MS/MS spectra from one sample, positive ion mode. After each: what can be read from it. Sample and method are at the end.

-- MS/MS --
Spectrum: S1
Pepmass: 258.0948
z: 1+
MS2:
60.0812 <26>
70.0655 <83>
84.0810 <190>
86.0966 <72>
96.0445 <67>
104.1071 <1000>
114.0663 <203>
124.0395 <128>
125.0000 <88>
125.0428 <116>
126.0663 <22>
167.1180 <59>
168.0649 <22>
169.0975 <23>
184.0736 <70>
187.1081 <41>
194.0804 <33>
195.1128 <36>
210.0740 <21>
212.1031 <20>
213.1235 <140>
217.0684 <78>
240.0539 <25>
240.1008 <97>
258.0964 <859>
Composition C9H17NNaO6+; not identified further. This ion alone may not settle the call. RT = 17 s.
Fragment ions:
- 70.0655: C4H8N+
- 84.0810: C5H10N+
- 86.0966: C5H12N+
- 96.0445: C5H6NO+
- 104.1071: C5H14NO+
- 124.0395: C6H6NO2+
- 217.0684: C7H14NaO6+ (C2H3N lost)
- 258.0964: C9H17NNaO6+ (precursor)

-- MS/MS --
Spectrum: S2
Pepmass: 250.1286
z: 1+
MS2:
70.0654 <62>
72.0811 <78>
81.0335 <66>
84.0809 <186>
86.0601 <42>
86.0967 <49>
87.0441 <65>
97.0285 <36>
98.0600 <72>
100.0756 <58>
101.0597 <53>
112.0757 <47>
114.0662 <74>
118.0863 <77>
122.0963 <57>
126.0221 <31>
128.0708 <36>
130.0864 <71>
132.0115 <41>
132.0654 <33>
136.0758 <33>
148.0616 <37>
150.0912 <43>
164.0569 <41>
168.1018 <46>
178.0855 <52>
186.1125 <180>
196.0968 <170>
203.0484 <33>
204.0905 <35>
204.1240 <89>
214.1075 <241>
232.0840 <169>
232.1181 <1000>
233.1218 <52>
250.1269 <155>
C10H20NO6+; most likely C10H19NO6 as [M+H]+. No structure assigned. RT = 20 s.
Structure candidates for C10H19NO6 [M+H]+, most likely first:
- O=C(O)CCCCNCC(=O)C(O)C(O)CO (in silico) 0.13
- O=C(O)CCCCNCC1(O)OCC(O)C1O 0.05
- something else 0.82
Fragment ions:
- 70.0654: C4H8N+
- 72.0811: C4H10N+
- 81.0335: C5H5O+
- 84.0809: C5H10N+
- 86.0601: C4H8NO+
- 86.0967: C5H12N+
- 87.0441: C4H7O2+
- 98.0600: C5H8NO+
- 100.0756: C5H10NO+
- 101.0597: C5H9O2+
- 112.0757: C6H10NO+
- 118.0863: C5H12NO2+
- 122.0963: C8H12N+
- 130.0864: C6H12NO2+
- 150.0912: C9H12NO+
- 168.1018: C9H14NO2+ (CH6O4 lost)
- 178.0855: C10H12NO2+ (H8O4 lost)
- 186.1125: C9H16NO3+ (CH2O2 + H2O lost)
- 196.0968: C10H14NO3+ (3 H2O lost)
- 204.1240: C9H18NO4+ (CH2O2 lost)
- 214.1075: C10H16NO4+ (2 H2O lost)
- 232.1181: C10H18NO5+ (H2O lost)
- 250.1269: C10H20NO6+ (precursor)

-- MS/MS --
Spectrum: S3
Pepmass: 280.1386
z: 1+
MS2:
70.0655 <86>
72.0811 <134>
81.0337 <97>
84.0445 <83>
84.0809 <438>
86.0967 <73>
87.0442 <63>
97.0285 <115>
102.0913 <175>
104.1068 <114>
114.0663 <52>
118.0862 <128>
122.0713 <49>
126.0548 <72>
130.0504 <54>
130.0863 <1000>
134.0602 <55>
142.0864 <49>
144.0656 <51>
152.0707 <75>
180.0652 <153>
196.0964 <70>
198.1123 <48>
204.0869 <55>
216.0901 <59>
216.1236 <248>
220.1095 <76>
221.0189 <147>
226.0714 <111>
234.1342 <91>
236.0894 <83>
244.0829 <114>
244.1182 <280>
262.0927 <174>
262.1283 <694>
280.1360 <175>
C11H22NO7+; most likely C11H21NO7 as [M+H]+. No structure assigned. Likely class: Carboxylic acids and derivatives. RT = 20 s.
Structure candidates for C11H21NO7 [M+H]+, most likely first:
- N-(1-Deoxy-1-fructosyl)valine, CC(C)C(NCC1(O)OC(CO)C(O)C1O)C(=O)O 0.11
- CC(C)C(NCC(=O)C(O)C(O)C(O)CO)C(=O)O 0.08
- N-(1-deoxy-fructopyranos-1-yl)-valine betaine, CC(C)C(NCC1(O)OCC(O)C(O)C1O)C(=O)O 0.07
- something else 0.74
Fragment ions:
- 70.0655: C4H8N+
- 72.0811: C4H10N+
- 81.0337: C5H5O+
- 84.0445: C4H6NO+
- 84.0809: C5H10N+
- 86.0967: C5H12N+
- 87.0442: C4H7O2+
- 97.0285: C5H5O2+
- 102.0913: C5H12NO+
- 104.1068: C5H14NO+
- 118.0862: C5H12NO2+
- 126.0548: C6H8NO2+
- 130.0504: C5H8NO3+
- 130.0863: C6H12NO2+
- 134.0602: C8H8NO+
- 142.0864: C7H12NO2+
- 144.0656: C6H10NO3+
- 152.0707: C8H10NO2+
- 180.0652: C9H10NO3+
- 196.0964: C10H14NO3+ (CH8O4 lost)
- 198.1123: C10H16NO3+ (CH6O4 lost)
- 204.0869: C8H14NO5+ (C3H8O2 lost)
- 216.1236: C10H18NO4+ (CH2O2 + H2O lost)
- 234.1342: C10H20NO5+ (CH2O2 lost)
- 244.1182: C11H18NO5+ (2 H2O lost)
- 262.1283: C11H20NO6+ (H2O lost)
- 280.1360: C11H22NO7+ (precursor)

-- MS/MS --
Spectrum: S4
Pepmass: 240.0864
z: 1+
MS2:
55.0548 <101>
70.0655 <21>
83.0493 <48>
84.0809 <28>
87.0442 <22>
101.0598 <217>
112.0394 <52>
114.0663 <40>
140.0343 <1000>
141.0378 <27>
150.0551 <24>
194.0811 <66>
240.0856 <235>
C11H14NO5+; most likely C11H13NO5 as [M+H]+. No structure assigned. Likely class: Pyridines and derivatives. RT = 21 s.
Fragment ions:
- 55.0548: C4H7+
- 83.0493: C5H7O+
- 101.0598: C5H9O2+
- 112.0394: C5H6NO2+
- 140.0343: C6H6NO3+
- 194.0811: C10H12NO3+ (CH2O2 lost)
- 240.0856: C11H14NO5+ (precursor)

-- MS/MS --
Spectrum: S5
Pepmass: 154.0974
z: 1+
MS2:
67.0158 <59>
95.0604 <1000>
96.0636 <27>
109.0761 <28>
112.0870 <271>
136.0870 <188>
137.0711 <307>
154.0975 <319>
C7H11N3O, seen as [M+H]+; assigned to N-Acetylhistamine, CC(=O)NCCc1c[nH]cn1. RT = 18 s.
Structure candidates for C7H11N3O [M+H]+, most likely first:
- N-Acetylhistamine, CC(=O)NCCc1c[nH]cn1 0.92
- something else 0.08
Fragment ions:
- 95.0604: C5H7N2+ (*CCc1c[nH]cn1)
- 112.0870: C5H10N3+ (C2H2O lost)
- 136.0870: C7H10N3+ (H2O lost)
- 137.0711: C7H9N2O+ (NH3 lost)
- 154.0975: C7H12N3O+ (precursor)

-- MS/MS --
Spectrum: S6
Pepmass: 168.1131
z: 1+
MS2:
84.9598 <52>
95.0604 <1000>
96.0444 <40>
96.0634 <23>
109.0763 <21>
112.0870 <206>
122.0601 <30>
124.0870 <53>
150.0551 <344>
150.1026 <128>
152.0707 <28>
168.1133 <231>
C8H13N3O, [M+H]+, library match (level 2). SMILES CCC(=O)NCCc1c[nH]cn1. RT = 20 s.
Fragment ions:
- 95.0604: C5H7N2+ (*CCc1c[nH]cn1)
- 96.0444: C5H6NO+ (C3H8N2 lost)
- 109.0763: C6H9N2+ (C2H5NO lost)
- 112.0870: C5H10N3+ (*NCCc1c[nH]cn1)
- 122.0601: C7H8NO+ (CH6N2 lost)
- 124.0870: C6H10N3+ (C2H4O lost)
- 150.1026: C8H12N3+ (H2O lost)
- 168.1133: C8H14N3O+ (precursor)

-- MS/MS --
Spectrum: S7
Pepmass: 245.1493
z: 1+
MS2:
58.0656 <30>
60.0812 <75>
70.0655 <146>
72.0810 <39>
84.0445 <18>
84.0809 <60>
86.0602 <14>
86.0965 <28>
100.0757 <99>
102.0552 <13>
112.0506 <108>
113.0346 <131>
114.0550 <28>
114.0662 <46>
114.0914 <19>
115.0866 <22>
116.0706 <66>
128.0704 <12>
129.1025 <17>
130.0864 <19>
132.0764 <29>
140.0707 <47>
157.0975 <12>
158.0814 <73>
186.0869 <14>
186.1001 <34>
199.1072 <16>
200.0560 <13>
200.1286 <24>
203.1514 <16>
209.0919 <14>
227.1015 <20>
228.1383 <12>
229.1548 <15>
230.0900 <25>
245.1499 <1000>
Composition C11H21N2O4+; not identified further. Likely class: Carboxylic acids and derivatives. RT = 19 s.
Fragment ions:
- 58.0656: C3H8N+
- 60.0812: C3H10N+
- 70.0655: C4H8N+
- 72.0810: C4H10N+
- 84.0445: C4H6NO+
- 84.0809: C5H10N+
- 86.0602: C4H8NO+
- 86.0965: C5H12N+
- 100.0757: C5H10NO+
- 102.0552: C4H8NO2+
- 113.0346: C4H5N2O2+
- 114.0914: C6H12NO+
- 115.0866: C5H11N2O+
- 116.0706: C5H10NO2+
- 128.0704: C6H10NO2+
- 129.1025: C6H13N2O+
- 130.0864: C6H12NO2+
- 140.0707: C7H10NO2+
- 157.0975: C7H13N2O2+ (C4H8O2 lost)
- 158.0814: C7H12NO3+ (C4H9NO lost)
- 199.1072: C9H15N2O3+ (C2H6O lost)
- 200.1286: C10H18NO3+ (CH3NO lost)
- 245.1499: C11H21N2O4+ (precursor)

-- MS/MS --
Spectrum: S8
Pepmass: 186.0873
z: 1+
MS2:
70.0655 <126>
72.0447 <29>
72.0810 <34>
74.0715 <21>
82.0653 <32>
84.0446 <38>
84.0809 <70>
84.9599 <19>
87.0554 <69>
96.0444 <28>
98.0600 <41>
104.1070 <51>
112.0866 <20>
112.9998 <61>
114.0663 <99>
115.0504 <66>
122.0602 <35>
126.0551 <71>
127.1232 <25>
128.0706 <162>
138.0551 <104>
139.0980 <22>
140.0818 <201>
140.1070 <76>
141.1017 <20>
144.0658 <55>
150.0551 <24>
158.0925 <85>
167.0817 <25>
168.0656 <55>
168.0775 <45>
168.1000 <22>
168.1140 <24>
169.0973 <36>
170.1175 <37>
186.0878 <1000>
Composition C7H12N3O3+; not identified further. RT = 19 s.
Fragment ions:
- 70.0655: C4H8N+
- 72.0447: C3H6NO+
- 72.0810: C4H10N+
- 82.0653: C5H8N+
- 84.0446: C4H6NO+
- 84.0809: C5H10N+
- 87.0554: C3H7N2O+ (C4H5NO2 lost)
- 96.0444: C5H6NO+ (C2H6N2O2 lost)
- 98.0600: C5H8NO+ (C2H4N2O2 lost)
- 112.0866: C5H10N3+ (C2H2O3 lost)
- 114.0663: C4H8N3O+ (C3H4O2 lost)
- 115.0504: C4H7N2O2+ (C3H5NO lost)
- 126.0551: C6H8NO2+ (CH4N2O lost)
- 128.0706: C6H10NO2+ (CH2N2O lost)
- 140.0818: C6H10N3O+ (CH2O2 lost)
- 144.0658: C6H10NO3+ (CH2N2 lost)
- 158.0925: C6H12N3O2+ (CO lost)
- 168.0775: C7H10N3O2+ (H2O lost)
- 186.0878: C7H12N3O3+ (precursor)
